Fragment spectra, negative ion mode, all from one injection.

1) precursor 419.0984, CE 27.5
[59.0138,18%] <C2H3O2->
[61.9883,41%]
[71.0138,11%] <C3H3O2->
[81.0348,8%] <C5H5O->
[83.0138,14%] <C4H3O2->
[85.0297,7%] <C4H5O2->
[97.0295,8%] <C5H5O2->
[109.0295,29%] <C6H5O2->
[121.0295,9%] <C7H5O2->
[122.0375,9%]
[123.0453,53%] <C7H7O2->
[125.0608,23%] <C7H9O2->
[128.0354,7%]
[135.0452,11%] <C8H7O2->
[143.0469,7%]
[149.0238,14%] <C8H5O3->
[151.0400,15%] <C8H7O3->
[161.0243,7%] <C9H5O3->
[161.0608,13%] <C10H9O2->
[163.0400,7%] <C9H7O3->
[169.0506,7%] <C8H9O4->
[187.0401,7%] <C11H7O3->
[190.0146,10%]
[191.0345,13%] <C10H7O4->
[205.0507,16%] <C11H9O4->
[215.0351,7%] <C12H7O4->
[247.0611,7%] <C13H11O5->
[272.0897,7%]
[313.1089,7%] <C18H17O5->
[329.0671,9%] <C17H13O7- (loss of C3H6O3)>
[339.0883,8%] <C19H15O6- (loss of CH4O4)>
[341.0664,12%] <C18H13O7- (loss of C2H6O3)>
[375.1096,7%] <C19H19O8- (loss of CO2)>
[401.0872,100%] <C20H17O9- (loss of H2O)>
[402.0911,10%]
[419.0989,84%] <precursor>
Interpretation: The ion is C20H19O10-.

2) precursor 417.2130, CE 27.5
[59.0138,68%] <C2H3O2->
[71.0138,33%] <C3H3O2->
[73.0295,24%] <C3H5O2->
[83.0139,7%] <C4H3O2->
[85.0295,8%] <C4H5O2->
[87.0088,4%] <C3H3O3->
[89.0245,14%] <C3H5O3->
[95.0140,2%]
[101.0244,25%] <C4H5O3->
[113.0245,11%] <C5H5O3->
[119.0351,6%] <C4H7O4->
[195.1390,17%] <C12H19O2->
[213.1492,7%] <C12H21O3->
[285.2071,9%] <C16H29O4->
[357.1920,16%] <C18H29O7- (loss of C2H4O2)>
[375.2023,38%] <C18H31O8- (loss of C2H2O)>
[376.2059,4%]
[417.2129,100%] <precursor>
Interpretation: The ion is C20H33O9-.

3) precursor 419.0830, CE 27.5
[57.0343,3%]
[59.0138,17%] <C2H3O2->
[71.0138,24%] <C3H3O2->
[72.9931,6%] <C2HO3->
[73.0294,2%]
[75.0087,13%] <C2H3O3->
[78.9590,2%]
[85.0295,26%] <C4H5O2->
[87.0088,10%] <C3H3O3->
[89.0244,9%] <C3H5O3->
[95.0138,5%] <C5H3O2->
[96.9601,8%]
[99.0088,9%] <C4H3O3->
[103.0037,3%]
[107.0139,12%]
[113.0245,33%] <C5H5O3->
[117.0195,2%]
[125.0245,33%] <C6H5O3->
[169.0141,36%] <C7H5O5->
[191.0559,2%]
[243.0501,13%]
[249.0611,9%] <C9H13O8->
[267.0720,76%] <C9H15O9->
[268.0748,4%]
[285.0619,8%] <C12H13O8->
[357.0825,3%]
[401.0746,3%]
[419.0827,100%] <precursor>
Interpretation: C16H19O13-; most likely C16H20O13 as [M-H]-. No structure assigned.

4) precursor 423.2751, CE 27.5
[59.0138,100%] <C2H3O2->
[83.0501,6%] <C5H7O->
Interpretation: The ion is C24H39O6-.

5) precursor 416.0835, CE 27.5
[53.9206,4%]
[59.0137,5%] <C2H3O2->
[61.9884,12%]
[71.0138,6%] <C3H3O2->
[85.0295,9%] <C4H5O2->
[93.0346,23%] <C6H5O->
[99.0088,5%] <C4H3O3->
[111.0453,4%] <C6H7O2->
[113.0248,5%] <C5H5O3->
[121.9891,3%]
[123.0453,8%] <C7H7O2->
[135.0451,69%] <C8H7O2->
[137.0243,6%] <C7H5O3->
[167.0348,7%] <C8H7O4->
[173.0455,100%] <C7H9O5->
[174.0492,5%]
[179.0350,53%] <C9H7O4->
[183.1748,4%]
[191.0564,45%] <C7H11O6->
[223.2590,4%]
[231.8314,4%]
[347.3625,5%]
[353.0873,60%]
[354.0902,5%]
[388.3521,4%]
Interpretation: The ion is C16H18NO12-.

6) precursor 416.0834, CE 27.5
[59.0138,5%] <C2H3O2->
[61.9882,12%]
[85.0295,7%] <C4H5O2->
[93.0345,21%] <C6H5O->
[107.0497,4%] <C7H7O->
[111.0452,5%] <C6H7O2->
[135.0454,61%] <C8H7O2->
[155.0345,8%] <C7H7O4->
[173.0453,100%] <C7H9O5->
[174.0484,4%]
[179.0349,58%] <C9H7O4->
[191.0561,41%] <C7H11O6->
[353.0883,59%]
[354.0901,8%]
[364.7130,4%]
Interpretation: The ion is C16H18NO12-.

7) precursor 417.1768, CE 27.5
[59.0138,100%] <C2H3O2->
[61.9885,4%]
[71.0139,28%] <C3H3O2->
[73.0295,8%] <C3H5O2->
[83.0139,4%]
[85.0296,11%] <C4H5O2->
[89.0245,4%]
[99.0088,4%]
[101.0245,20%] <C4H5O3->
[113.0247,11%] <C5H5O3->
[128.0357,5%]
[133.0294,3%]
[159.0297,4%]
[161.0456,37%] <C6H9O5->
[165.0920,4%] <C10H13O2->
[297.0414,5%]
[327.0505,8%]
[357.0619,10%]
[357.1547,17%]
[417.1725,4%] <precursor>
Interpretation: The ion is C19H29O10-.

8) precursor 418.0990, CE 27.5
[59.0137,6%] <C2H3O2->
[61.9883,100%]
[71.0137,4%] <C3H3O2->
Interpretation: Precursor ion composition C16H20NO12-; no structure assigned.

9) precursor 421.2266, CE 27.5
[80.9652,100%] <HO3S->
[421.2263,27%] <precursor>
Interpretation: C20H37O7S-; most likely C20H38O7S as [M-H]-. No structure assigned. Likely class: Fatty Acyls.
Ranked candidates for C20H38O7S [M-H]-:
- Docusate, CCCCC(CC)COC(=O)CC(C(=O)OCC(CC)CCCC)S(=O)(=O)O, p=30%
- 1,4-dioctoxy-1,4-dioxobutane-2-sulfonic acid, CCCCCCCCOC(=O)CC(C(=O)OCCCCCCCC)S(=O)(=O)O, p=13%
- CC(COC(=O)CC(C(=O)OCC(C)CC(C)(C)C)S(=O)(=O)O)CC(C)(C)C, p=9%
- CCCC(C)C(CC)OC(=O)CC(C(=O)OC(CC)C(C)CCC)S(=O)(=O)O, p=8%
- 1,4-bis(3,4-dimethylhexoxy)-1,4-dioxobutane-2-sulfonic acid, CCC(C)C(C)CCOC(=O)CC(C(=O)OCCC(C)C(C)CC)S(=O)(=O)O, p=4%
- not listed, p=36%

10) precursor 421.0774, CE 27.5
[59.0137,11%] <C2H3O2->
[72.9931,10%] <C2HO3->
[87.0088,19%] <C3H3O3->
[103.0038,5%] <C3H3O4->
[109.0294,12%] <C6H5O2->
[123.0453,8%] <C7H7O2->
[125.0245,13%] <C6H5O3->
[137.0245,7%] <C7H5O3->
[149.0092,100%] <C4H5O6->
[151.0402,3%]
[179.0351,3%]
[203.0712,7%] <C12H11O3->
[205.0503,4%] <C11H9O4->
[245.0818,8%] <C14H13O4->
[271.0615,5%] <C15H11O5->
[289.0718,45%] <C15H13O6->
[290.0750,4%]
[421.0775,3%] <precursor>
Interpretation: C19H17O11-; most likely C19H18O11 as [M-H]-. No structure assigned.
Ranked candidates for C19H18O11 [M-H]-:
- O=C(O)C(O)C(O)C(=O)OC1Cc2c(O)cc(O)cc2OC1c1ccc(O)c(O)c1 (in silico), p=9%
- O=C(O)C(O)C(OC1Cc2c(O)cc(O)cc2OC1c1ccc(O)c(O)c1)C(=O)O (in silico), p=5%
- not listed, p=86%

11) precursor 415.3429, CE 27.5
[72.9931,14%] <C2HO3->
[73.0295,7%] <C3H5O2->
[75.0087,74%] <C2H3O3->
[415.3427,100%] <precursor>
Interpretation: C24H47O5-; most likely C24H48O5 as [M-H]-. No structure assigned. Likely class: Fatty Acyls.
Ranked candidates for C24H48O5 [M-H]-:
- CCCCCCCCCCCCCCCCCCCC(O)CC(O)C(O)C(=O)O (in silico), p=9%
- CCCCCCCCCCCCCCCCCCCCC(O)C(O)C(O)C(=O)O (in silico), p=4%
- O=C(O)C(O)C(O)CCCCCCCCCCCCCCCCCCCCCO (in silico), p=4%
- not listed, p=83%

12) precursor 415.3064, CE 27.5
[59.0137,4%]
[279.2694,89%] <C19H35O->
[280.2730,9%]
[323.2591,48%] <C20H35O3- (loss of C3H8O3)>
[324.2637,5%]
[341.2697,100%] <C20H37O4- (loss of C3H6O2)>
[342.2733,13%]
[415.3069,53%] <precursor>
Interpretation: The ion is C23H43O6-.

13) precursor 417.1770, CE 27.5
[59.0138,100%] <C2H3O2->
[61.9883,3%]
[71.0138,34%] <C3H3O2->
[73.0295,5%] <C3H5O2->
[85.0294,8%] <C4H5O2->
[89.0245,32%] <C3H5O3->
[101.0244,21%] <C4H5O3->
[113.0246,16%] <C5H5O3->
[119.0351,15%] <C4H7O4->
[123.0451,6%] <C7H7O2->
[143.0351,3%]
[161.0456,27%] <C6H9O5->
[177.0923,4%] <C11H13O2->
[179.0566,8%] <C6H11O6->
[357.1552,25%] <C17H25O8- (loss of C2H4O2)>
[358.1588,3%]
[417.1771,4%] <precursor>
Interpretation: The ion is C19H29O10-.

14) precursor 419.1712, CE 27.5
[59.0144,8%] <C2H3O2->
[61.9889,10%]
[71.0138,4%] <C3H3O2->
[93.0347,4%] <C6H5O->
[107.0507,3%]
[256.0377,5%]
[257.1182,100%] <C16H17O3->
[258.1217,8%]
[287.1861,6%]
[313.0726,4%]
[327.0871,4%]
[344.0891,4%]
[358.1058,9%]
[359.1132,18%] <C19H19O7- (loss of C3H8O)>
[373.1288,12%] <C20H21O7- (loss of C2H6O)>
[389.1246,4%]
[404.1474,16%] <C21H24O8-•>
[419.1702,23%] <precursor>
Interpretation: C22H27O8-; most likely C22H28O8 as [M-H]-. No structure assigned.

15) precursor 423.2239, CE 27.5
[55.0188,6%] <C3H3O->
[57.0345,6%] <C3H5O->
[58.0060,3%]
[59.0138,84%] <C2H3O2->
[71.0138,92%] <C3H3O2->
[72.9931,7%] <C2HO3->
[73.0295,28%] <C3H5O2->
[83.0139,20%] <C4H3O2->
[85.0295,38%] <C4H5O2->
[87.0087,6%] <C3H3O3->
[89.0245,48%] <C3H5O3->
[95.0139,4%] <C5H3O2->
[97.0295,4%] <C5H5O2->
[99.0088,12%] <C4H3O3->
[101.0244,86%] <C4H5O3->
[111.0089,9%] <C5H3O3->
[113.0245,27%] <C5H5O3->
[125.0243,5%] <C6H5O3->
[131.0350,32%] <C5H7O4->
[143.0354,5%] <C6H7O4->
[149.0457,11%] <C5H9O5->
[159.0302,4%]
[161.0455,20%] <C6H9O5->
[233.0665,7%] <C9H13O7->
[291.1813,100%] <C14H27O6->
[292.1848,9%]
[423.2234,74%] <precursor>
Interpretation: The ion is C19H35O10-. Likely class: Fatty Acyls.

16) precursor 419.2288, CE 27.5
[59.0138,11%] <C2H3O2->
[87.0087,8%] <C3H3O3->
[103.0037,4%]
[112.9881,9%] <C4HO4->
[287.2227,100%] <C16H31O4->
[288.2262,10%]
Interpretation: The ion is C20H35O9-.

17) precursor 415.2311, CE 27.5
[74.9911,7%] <C2H3OS->
[77.0067,78%] <C2H5OS->
[337.2172,100%] <C23H29O2- (loss of C2H6OS)>
[338.2208,14%]
[415.2311,12%] <precursor>
Interpretation: The ion is C25H35O3S-.

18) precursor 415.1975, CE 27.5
[57.0344,4%]
[59.0138,19%] <C2H3O2->
[71.0139,4%]
[85.0297,4%] <C4H5O2->
[87.0085,7%] <C3H3O3->
[87.0452,12%] <C4H7O2->
[109.0296,6%] <C6H5O2->
[112.9879,5%] <C4HO4->
[123.0452,4%] <C7H7O2->
[195.1390,35%] <C12H19O2->
[265.1809,5%] <C16H25O3->
[283.1913,100%] <C16H27O4->
[284.1959,9%]
[291.0869,5%]
Interpretation: Ion formula probably C20H31O9-.

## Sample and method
Species named by the depositors: Tamarindus indica
Instrument: Q Exactive
Project: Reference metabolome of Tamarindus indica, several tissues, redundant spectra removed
